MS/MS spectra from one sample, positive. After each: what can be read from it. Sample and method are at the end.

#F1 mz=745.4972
195.0034 100 C3H9NaO6P+
551.5025 11
Call: Ion C38H75NaO10P+, likely [M+Na]+ of C38H75O10P; structure open. Likely class: Glycerophospholipids. Observed at 6.4 min.

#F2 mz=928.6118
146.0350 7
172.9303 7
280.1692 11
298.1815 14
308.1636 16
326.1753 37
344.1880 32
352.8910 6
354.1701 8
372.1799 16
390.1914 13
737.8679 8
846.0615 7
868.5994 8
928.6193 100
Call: Not annotated. Observed at 6.5 min.

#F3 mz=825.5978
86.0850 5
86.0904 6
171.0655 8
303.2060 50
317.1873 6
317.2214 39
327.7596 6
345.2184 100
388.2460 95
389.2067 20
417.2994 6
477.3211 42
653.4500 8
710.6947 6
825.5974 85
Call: Unassigned. Observed at 6.7 min.

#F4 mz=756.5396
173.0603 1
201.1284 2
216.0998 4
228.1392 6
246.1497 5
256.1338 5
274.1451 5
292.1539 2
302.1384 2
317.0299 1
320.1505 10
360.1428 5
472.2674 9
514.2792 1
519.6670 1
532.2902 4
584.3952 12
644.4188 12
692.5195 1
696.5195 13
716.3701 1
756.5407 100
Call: Unknown. Observed at 6.8 min.

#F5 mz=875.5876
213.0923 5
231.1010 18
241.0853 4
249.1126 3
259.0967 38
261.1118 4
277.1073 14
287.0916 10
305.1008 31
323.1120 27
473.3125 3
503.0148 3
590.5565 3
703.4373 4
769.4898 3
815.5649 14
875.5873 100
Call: No annotation. Observed at 7.0 min.

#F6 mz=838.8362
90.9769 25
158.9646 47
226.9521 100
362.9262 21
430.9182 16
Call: Unknown. Observed at 7.0 min.

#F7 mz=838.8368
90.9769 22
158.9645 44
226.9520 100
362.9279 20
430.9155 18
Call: Unassigned. Observed at 7.0 min.

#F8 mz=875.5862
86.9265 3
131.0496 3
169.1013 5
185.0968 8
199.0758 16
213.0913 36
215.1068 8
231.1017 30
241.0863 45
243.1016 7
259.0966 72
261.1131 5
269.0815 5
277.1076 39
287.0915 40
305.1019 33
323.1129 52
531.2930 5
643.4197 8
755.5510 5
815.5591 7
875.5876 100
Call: Not annotated. Observed at 7.1 min.

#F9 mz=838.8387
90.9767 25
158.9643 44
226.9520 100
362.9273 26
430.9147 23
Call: Unassigned. Observed at 7.1 min.

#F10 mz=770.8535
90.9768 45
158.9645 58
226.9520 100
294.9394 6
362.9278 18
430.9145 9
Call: Unknown. Observed at 7.2 min.

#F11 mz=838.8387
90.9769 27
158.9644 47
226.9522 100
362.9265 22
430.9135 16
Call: Unknown. Observed at 7.3 min.

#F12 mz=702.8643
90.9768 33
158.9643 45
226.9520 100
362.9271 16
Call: No annotation. Observed at 7.3 min.

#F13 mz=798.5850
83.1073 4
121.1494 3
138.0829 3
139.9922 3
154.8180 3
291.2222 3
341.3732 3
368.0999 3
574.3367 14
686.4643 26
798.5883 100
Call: No confident match or formula. Observed at 7.4 min.

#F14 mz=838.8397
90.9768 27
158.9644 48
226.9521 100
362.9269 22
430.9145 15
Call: Unassigned. Observed at 7.5 min.

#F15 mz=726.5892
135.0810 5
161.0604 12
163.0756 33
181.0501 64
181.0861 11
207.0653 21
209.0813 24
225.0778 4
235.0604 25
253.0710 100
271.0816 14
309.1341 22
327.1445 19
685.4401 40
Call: Unassigned. Observed at 7.5 min.

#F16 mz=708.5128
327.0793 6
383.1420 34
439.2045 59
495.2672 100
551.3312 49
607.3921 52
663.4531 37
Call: Unassigned. Observed at 7.6 min.

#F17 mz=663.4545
327.0785 18
383.1419 34 C22H24O4P+
439.2041 56 C26H32O4P+
495.2668 100 C30H40O4P+ loss of C12H24
551.3287 53 C34H48O4P+ loss of C8H16
607.3923 28 C38H56O4P+ loss of C4H8
663.4515 7 precursor
Call: Level 2: Tris(2,4-di-tert-butylphenyl)phosphate | C42H63O4P | [M+H]+ | CC(C)(C)c1ccc(OP(=O)(Oc2ccc(C(C)(C)C)cc2C(C)(C)C)Oc2ccc(C(C)(C)C)cc2C(C)(C)C)c(C(C)(C)C)c1 Stereochemistry is not determined. (Organic phosphoric acids and derivatives) Possibly an in-source product of F16. Observed at 7.6 min.

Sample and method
Source: Bacillus subtilis
MS platform: Q Exactive
Genotype: surfactin (srf) cluster knockout
Data set: IIN - Bacillus subtilis delta-SRF
